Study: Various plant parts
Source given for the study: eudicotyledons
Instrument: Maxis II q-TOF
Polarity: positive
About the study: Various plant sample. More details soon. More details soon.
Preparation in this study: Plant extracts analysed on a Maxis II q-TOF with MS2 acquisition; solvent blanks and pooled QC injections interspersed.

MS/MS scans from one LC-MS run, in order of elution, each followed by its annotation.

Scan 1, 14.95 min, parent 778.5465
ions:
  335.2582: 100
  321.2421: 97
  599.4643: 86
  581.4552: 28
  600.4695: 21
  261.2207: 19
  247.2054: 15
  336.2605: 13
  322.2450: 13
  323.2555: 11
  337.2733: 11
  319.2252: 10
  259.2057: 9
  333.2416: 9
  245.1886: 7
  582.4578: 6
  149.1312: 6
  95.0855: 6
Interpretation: Fragments are those of a monogalactosyldiacylglycerol. Mass fits MGDG 17:3_18:3, C44H72O10, as [M+NH4]+. Chain lengths come from the fragments; sn-positions and double-bond positions are open.
Annotated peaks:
- 95.0855: C7H11+
- 245.1886: C17H25O+
- 247.2054: C17H27O+
- 259.2057: C18H27O+
- 261.2207: C18H29O+
- 319.2252: C20H31O3+
- 321.2421: C20H33O3+
- 323.2555: C20H35O3+
- 333.2416: C21H33O3+
- 335.2582: C21H35O3+
- 337.2733: C21H37O3+
- 581.4552: C38H61O4+
- 599.4643: C38H63O5+

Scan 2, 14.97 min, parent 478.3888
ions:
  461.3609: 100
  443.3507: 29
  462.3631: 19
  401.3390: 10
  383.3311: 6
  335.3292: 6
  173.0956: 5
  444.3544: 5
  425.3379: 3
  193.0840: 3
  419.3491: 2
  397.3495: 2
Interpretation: Ion formula C29H52NO4+; adduct and structure open.
Annotated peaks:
- 173.0956: C12H13O+
- 335.3292: C23H43O+
- 383.3311: C27H43O+
- 401.3390: C27H45O2+
- 443.3507: C29H47O3+
- 461.3609: C29H49O4+

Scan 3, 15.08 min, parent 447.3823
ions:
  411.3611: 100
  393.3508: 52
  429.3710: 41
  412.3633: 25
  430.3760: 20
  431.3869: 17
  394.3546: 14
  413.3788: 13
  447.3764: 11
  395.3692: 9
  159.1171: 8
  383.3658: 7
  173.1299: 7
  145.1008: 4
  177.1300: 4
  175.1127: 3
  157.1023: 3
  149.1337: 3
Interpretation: C29H51O3+; most likely C29H50O3 as [M+H]+. No structure assigned. Likely class: Steroids and steroid derivatives.
Annotated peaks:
- 159.1171: C12H15+
- 383.3658: C28H47+
- 393.3508: C29H45+
- 411.3611: C29H47O+
- 429.3710: C29H49O2+
- 447.3764: C29H51O3+ precursor

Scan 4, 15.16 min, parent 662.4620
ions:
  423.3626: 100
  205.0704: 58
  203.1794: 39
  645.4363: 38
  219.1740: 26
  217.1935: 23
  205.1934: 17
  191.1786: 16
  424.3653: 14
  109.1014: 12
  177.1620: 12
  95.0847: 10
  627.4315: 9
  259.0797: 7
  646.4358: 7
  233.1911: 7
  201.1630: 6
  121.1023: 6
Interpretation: C38H64NO8+; most likely C38H60O8 as [M+NH4]+. No structure assigned. Likely class: Prenol lipids.
Annotated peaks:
- 95.0847: C7H11+
- 109.1014: C8H13+
- 191.1786: C14H23+
- 201.1630: C15H21+
- 203.1794: C15H23+
- 205.0704: C8H13O6+
- 205.1934: C15H25+
- 217.1935: C16H25+
- 219.1740: C15H23O+
- 259.0797: C11H15O7+
- 423.3626: C30H47O+
- 645.4363: C38H61O8+

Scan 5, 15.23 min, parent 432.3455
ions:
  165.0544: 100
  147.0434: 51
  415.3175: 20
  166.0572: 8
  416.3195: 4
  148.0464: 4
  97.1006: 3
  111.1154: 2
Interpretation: C27H46NO3+; most likely C27H42O3 as [M+NH4]+. No structure assigned.
Annotated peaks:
- 147.0434: C9H7O2+
- 165.0544: C9H9O3+
- 415.3175: C27H43O3+
Possible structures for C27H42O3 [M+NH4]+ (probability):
- [(Z)-octadec-9-enyl] (E)-3-(4-hydroxyphenyl)prop-2-enoate, CCCCCCCCC=CCCCCCCCCOC(=O)C=Cc1ccc(O)cc1 0.14
- none of these 0.86

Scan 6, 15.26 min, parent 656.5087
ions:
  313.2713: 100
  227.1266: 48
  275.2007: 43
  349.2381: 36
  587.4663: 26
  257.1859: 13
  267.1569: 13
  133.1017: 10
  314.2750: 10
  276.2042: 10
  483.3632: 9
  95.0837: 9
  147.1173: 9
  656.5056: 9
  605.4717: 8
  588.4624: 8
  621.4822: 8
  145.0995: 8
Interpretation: Ion formula C37H70NO8+; adduct and structure open.
Annotated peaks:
- 227.1266: C12H19O4+
- 267.1569: C15H23O4+
- 275.2007: C18H27O2+
- 313.2713: C19H37O3+
- 349.2381: C24H31NO+•
- 588.4624: C36H62NO5+
- 656.5056: C37H70NO8+ precursor

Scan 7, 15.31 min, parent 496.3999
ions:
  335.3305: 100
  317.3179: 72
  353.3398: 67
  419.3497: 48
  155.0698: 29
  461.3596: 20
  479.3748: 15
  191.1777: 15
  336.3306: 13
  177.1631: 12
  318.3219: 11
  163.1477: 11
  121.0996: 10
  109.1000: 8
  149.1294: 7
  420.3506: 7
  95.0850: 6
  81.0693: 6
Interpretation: C29H54NO5+; most likely C29H50O5 as [M+NH4]+. No structure assigned.
Annotated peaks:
- 81.0693: C6H9+
- 95.0850: C7H11+
- 109.1000: C8H13+
- 155.0698: C8H11O3+
- 163.1477: C12H19+
- 177.1631: C13H21+
- 317.3179: C23H41+
- 335.3305: C23H43O+
- 353.3398: C23H45O2+
- 419.3497: C27H47O3+
- 461.3596: C29H49O4+

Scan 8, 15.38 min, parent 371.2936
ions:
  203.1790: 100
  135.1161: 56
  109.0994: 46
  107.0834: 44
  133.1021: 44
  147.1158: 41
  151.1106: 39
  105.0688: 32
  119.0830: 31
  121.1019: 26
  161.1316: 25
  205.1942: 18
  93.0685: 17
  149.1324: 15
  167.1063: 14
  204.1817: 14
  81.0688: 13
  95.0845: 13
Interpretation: Ion formula C25H39O2+; adduct and structure open.
Annotated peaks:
- 81.0688: C6H9+
- 95.0845: C7H11+
- 105.0688: C8H9+
- 151.1106: C10H15O+
- 167.1063: C10H15O2+
- 203.1790: C15H23+
- 205.1942: C15H25+

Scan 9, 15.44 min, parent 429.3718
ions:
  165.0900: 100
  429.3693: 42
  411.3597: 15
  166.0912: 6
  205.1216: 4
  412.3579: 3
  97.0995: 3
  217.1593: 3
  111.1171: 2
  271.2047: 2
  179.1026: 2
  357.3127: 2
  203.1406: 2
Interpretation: Ion formula C29H49O2+; adduct and structure open.
Annotated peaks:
- 165.0900: C10H13O2+
- 411.3597: C29H47O+
- 429.3693: C29H49O2+ precursor

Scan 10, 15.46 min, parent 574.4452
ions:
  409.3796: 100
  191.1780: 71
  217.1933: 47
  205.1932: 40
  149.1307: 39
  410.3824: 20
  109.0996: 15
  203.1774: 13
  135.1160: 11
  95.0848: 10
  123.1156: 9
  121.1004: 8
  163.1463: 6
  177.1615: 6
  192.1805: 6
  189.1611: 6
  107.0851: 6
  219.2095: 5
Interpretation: C35H60NO5+; most likely C35H56O5 as [M+NH4]+. No structure assigned. Likely class: Prenol lipids.
Annotated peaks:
- 95.0848: C7H11+
- 107.0851: C8H11+
- 191.1780: C14H23+
- 217.1933: C16H25+
- 219.2095: C16H27+
- 409.3796: C30H49+

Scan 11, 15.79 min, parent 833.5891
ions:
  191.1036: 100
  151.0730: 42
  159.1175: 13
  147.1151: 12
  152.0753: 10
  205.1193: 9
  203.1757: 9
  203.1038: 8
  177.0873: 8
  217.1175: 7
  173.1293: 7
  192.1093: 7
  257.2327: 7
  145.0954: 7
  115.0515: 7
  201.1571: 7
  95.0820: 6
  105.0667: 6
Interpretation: Unknown.

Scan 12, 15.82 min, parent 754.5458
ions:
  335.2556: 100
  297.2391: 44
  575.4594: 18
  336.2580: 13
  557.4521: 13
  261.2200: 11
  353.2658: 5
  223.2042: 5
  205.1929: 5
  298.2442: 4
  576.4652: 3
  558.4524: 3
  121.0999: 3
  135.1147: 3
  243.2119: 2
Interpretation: Lipid: MGDG 15:1_18:3 (C42H72O10, [M+NH4]+). Chain lengths come from the fragments; sn-positions and double-bond positions are open.
Annotated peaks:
- 223.2042: C15H27O+
- 261.2200: C18H29O+
- 335.2556: C21H35O3+
- 353.2658: C21H37O4+
- 557.4521: C36H61O4+

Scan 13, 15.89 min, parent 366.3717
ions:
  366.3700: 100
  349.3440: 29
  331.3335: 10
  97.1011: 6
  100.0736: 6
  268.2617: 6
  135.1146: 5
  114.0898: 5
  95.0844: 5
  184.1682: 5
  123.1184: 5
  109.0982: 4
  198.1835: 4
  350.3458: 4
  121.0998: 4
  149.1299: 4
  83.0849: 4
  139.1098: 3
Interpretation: C24H48NO+; most likely C24H47NO as [M+H]+. No structure assigned. Likely class: Fatty Acyls.
Annotated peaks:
- 83.0849: C6H11+
- 95.0844: C7H11+
- 97.1011: C7H13+
- 184.1682: C11H22NO+
- 198.1835: C12H24NO+
- 268.2617: C17H34NO+
- 331.3335: C24H43+
- 349.3440: C24H45O+
- 366.3700: C24H48NO+ precursor

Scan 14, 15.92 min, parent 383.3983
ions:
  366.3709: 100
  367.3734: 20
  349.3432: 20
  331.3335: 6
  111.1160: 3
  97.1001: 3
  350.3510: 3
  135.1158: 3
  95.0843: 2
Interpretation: Ion formula C24H51N2O+; adduct and structure open.
Annotated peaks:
- 366.3709: C24H48NO+

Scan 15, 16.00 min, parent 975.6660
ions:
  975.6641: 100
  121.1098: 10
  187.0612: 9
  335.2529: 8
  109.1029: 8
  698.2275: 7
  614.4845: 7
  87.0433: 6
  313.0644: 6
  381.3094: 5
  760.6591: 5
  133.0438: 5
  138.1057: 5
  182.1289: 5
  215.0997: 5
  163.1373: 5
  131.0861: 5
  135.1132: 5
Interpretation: Unassigned.

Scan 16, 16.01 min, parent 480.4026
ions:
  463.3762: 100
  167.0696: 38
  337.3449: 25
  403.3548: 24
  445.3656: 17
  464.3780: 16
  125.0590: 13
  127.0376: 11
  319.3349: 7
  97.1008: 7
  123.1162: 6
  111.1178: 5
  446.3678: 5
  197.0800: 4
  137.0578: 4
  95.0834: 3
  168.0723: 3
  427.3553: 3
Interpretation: Ion formula C29H54NO4+; adduct and structure open.
Annotated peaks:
- 97.1008: C7H13+
- 125.0590: C7H9O2+
- 127.0376: C6H7O3+
- 167.0696: C9H11O3+
- 197.0800: C10H13O4+
- 319.3349: C23H43+
- 337.3449: C23H45O+
- 403.3548: C27H47O2+
- 445.3656: C29H49O3+
- 463.3762: C29H51O4+

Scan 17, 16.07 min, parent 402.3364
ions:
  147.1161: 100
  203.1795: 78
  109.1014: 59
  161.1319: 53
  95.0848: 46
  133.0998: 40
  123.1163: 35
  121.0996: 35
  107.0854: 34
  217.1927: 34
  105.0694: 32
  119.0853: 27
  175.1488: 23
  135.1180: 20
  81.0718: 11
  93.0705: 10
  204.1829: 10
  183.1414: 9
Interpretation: Ion formula C26H44NO2+; adduct and structure open.
Annotated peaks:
- 93.0705: C7H9+
- 95.0848: C7H11+
- 105.0694: C8H9+
- 107.0854: C8H11+
- 109.1014: C8H13+
- 119.0853: C9H11+
- 203.1795: C15H23+

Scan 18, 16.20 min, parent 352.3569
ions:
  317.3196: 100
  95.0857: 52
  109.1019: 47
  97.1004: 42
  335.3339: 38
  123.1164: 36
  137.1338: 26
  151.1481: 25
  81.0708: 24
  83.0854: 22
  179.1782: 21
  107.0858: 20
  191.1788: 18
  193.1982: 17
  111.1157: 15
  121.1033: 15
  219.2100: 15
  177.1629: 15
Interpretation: Ion formula C23H46NO+; adduct and structure open.
Annotated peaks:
- 83.0854: C6H11+
- 95.0857: C7H11+
- 97.1004: C7H13+
- 107.0858: C8H11+
- 111.1157: C8H15+
- 151.1481: C11H19+
- 177.1629: C13H21+
- 179.1782: C13H23+
- 191.1788: C14H23+
- 317.3196: C23H41+

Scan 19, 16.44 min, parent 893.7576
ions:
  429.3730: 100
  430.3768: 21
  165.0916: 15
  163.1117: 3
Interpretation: Ion formula C58H101O6+; adduct and structure open.
Annotated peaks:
- 429.3730: C29H49O2+

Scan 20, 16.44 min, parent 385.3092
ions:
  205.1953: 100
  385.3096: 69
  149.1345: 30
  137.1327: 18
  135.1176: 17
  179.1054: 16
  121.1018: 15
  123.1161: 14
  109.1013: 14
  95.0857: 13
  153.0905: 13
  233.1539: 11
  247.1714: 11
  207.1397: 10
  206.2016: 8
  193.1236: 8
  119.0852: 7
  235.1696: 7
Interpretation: Ion formula C26H41O2+; adduct and structure open.
Annotated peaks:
- 95.0857: C7H11+
- 109.1013: C8H13+
- 119.0852: C9H11+
- 137.1327: C10H17+
- 153.0905: C9H13O2+
- 179.1054: C11H15O2+
- 205.1953: C15H25+
- 385.3096: C26H41O2+ precursor

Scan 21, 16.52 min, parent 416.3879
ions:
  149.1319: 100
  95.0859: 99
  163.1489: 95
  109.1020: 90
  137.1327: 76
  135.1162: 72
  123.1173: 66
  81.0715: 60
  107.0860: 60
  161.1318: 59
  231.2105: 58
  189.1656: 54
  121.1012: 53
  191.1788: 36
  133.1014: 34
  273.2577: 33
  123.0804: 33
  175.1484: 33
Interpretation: Ion formula C28H50NO+; adduct and structure open.
Annotated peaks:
- 95.0859: C7H11+
- 107.0860: C8H11+
- 123.0804: C8H11O+
- 137.1327: C10H17+
- 191.1788: C14H23+
- 231.2105: C17H27+
- 273.2577: C20H33+

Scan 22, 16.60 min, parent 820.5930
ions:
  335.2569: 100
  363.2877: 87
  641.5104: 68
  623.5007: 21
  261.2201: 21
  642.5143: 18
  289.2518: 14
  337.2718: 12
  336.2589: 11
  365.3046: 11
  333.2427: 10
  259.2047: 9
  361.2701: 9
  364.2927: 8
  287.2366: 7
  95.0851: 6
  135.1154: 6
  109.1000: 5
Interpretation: Level 3: MGDG 18:3_20:3 | C47H78O10 | [M+NH4]+. Chain lengths come from the fragments; sn-positions and double-bond positions are open.
Annotated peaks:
- 95.0851: C7H11+
- 109.1000: C8H13+
- 259.2047: C18H27O+
- 261.2201: C18H29O+
- 287.2366: C20H31O+
- 289.2518: C20H33O+
- 333.2427: C21H33O3+
- 335.2569: C21H35O3+
- 337.2718: C21H37O3+
- 363.2877: C23H39O3+
- 365.3046: C23H41O3+
- 623.5007: C41H67O4+
- 641.5104: C41H69O5+

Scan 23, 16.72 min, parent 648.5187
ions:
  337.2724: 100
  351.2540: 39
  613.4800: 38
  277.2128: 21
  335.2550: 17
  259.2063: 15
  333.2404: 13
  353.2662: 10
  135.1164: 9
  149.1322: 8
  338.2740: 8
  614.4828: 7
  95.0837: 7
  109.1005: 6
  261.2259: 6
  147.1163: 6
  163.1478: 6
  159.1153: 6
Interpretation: Ion formula C39H70NO6+; adduct and structure open.
Annotated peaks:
- 109.1005: C8H13+
- 159.1153: C12H15+
- 163.1478: C12H19+
- 333.2404: C21H33O3+
- 337.2724: C21H37O3+
- 351.2540: C24H33NO+•
- 353.2662: C21H37O4+
- 613.4800: C39H65O5+

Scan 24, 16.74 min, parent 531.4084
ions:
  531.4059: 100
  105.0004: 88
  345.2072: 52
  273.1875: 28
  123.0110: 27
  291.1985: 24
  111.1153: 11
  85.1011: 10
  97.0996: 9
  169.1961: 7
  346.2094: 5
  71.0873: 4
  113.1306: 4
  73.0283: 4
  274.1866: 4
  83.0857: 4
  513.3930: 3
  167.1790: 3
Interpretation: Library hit: CCCCCCCCCCCCOC(=O)CCSCCC(=O)OCCCCCCC(O)CCCCC; C30H58O5S; [M+H]+. Branching and double-bond position are not determined by this spectrum. Class: Carboxylic acids and derivatives.
Annotated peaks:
- 73.0283: C3H5O2+
- 83.0857: C6H11+
- 85.1011: C6H13+
- 105.0004: C3H5O2S+
- 123.0110: C3H7O3S+
- 167.1790: C12H23+
- 273.1875: C15H29O2S+
- 291.1985: C15H31O3S+
- 345.2072: C18H33O4S+
- 513.3930: C30H57O4S+
- 531.4059: C30H59O5S+ precursor

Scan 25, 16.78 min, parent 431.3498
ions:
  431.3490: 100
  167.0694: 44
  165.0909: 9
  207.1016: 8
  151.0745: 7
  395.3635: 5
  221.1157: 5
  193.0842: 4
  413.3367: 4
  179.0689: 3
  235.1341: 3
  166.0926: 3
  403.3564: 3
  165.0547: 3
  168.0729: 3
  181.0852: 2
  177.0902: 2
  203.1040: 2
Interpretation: Ion formula C28H47O3+; adduct and structure open.
Annotated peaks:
- 151.0745: C9H11O2+
- 165.0547: C9H9O3+
- 165.0909: C10H13O2+
- 167.0694: C9H11O3+
- 177.0902: C11H13O2+
- 179.0689: C10H11O3+
- 181.0852: C10H13O3+
- 193.0842: C11H13O3+
- 207.1016: C12H15O3+
- 221.1157: C13H17O3+
- 403.3564: C27H47O2+
- 431.3490: C28H47O3+ precursor

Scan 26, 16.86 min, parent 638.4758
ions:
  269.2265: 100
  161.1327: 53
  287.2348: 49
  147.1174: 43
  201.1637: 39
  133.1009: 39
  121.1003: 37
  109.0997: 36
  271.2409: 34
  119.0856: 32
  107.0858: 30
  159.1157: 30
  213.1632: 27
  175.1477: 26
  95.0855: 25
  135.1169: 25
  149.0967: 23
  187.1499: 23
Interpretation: C40H64NO5+; most likely C40H60O5 as [M+NH4]+. No structure assigned. Likely class: Prenol lipids.
Annotated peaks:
- 95.0855: C7H11+
- 107.0858: C8H11+
- 119.0856: C9H11+
- 159.1157: C12H15+
- 201.1637: C15H21+
- 213.1632: C16H21+
- 269.2265: C20H29+
- 271.2409: C20H31+
- 287.2348: C20H31O+

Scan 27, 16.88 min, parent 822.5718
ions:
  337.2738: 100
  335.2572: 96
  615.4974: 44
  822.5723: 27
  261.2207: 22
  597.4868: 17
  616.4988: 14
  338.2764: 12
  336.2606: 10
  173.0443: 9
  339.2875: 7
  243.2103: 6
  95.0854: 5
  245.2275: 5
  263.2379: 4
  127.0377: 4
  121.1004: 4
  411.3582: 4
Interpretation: No confident match or formula.

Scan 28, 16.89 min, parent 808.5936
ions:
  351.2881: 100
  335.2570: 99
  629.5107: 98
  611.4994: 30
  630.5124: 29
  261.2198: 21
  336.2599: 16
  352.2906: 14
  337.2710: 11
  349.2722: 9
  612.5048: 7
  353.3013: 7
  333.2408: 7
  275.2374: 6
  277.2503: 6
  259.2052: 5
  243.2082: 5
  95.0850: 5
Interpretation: [M+NH4]+ of MGDG 18:3_19:2, C46H78O10 (rule-based lipid annotation).
Annotated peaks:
- 95.0850: C7H11+
- 259.2052: C18H27O+
- 261.2198: C18H29O+
- 277.2503: C19H33O+
- 333.2408: C21H33O3+
- 335.2570: C21H35O3+
- 337.2710: C21H37O3+
- 349.2722: C22H37O3+
- 351.2881: C22H39O3+
- 611.4994: C40H67O4+
- 629.5107: C40H69O5+

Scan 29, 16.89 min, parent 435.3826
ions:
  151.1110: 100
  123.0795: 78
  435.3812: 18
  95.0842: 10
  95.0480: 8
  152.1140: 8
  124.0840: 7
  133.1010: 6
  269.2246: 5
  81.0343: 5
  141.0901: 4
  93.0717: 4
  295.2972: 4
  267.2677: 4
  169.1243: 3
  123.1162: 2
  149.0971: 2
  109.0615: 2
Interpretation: Ion formula C28H51O3+; adduct and structure open.
Annotated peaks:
- 95.0480: C6H7O+
- 95.0842: C7H11+
- 123.0795: C8H11O+
- 141.0901: C8H13O2+
- 151.1110: C10H15O+
- 435.3812: C28H51O3+ precursor
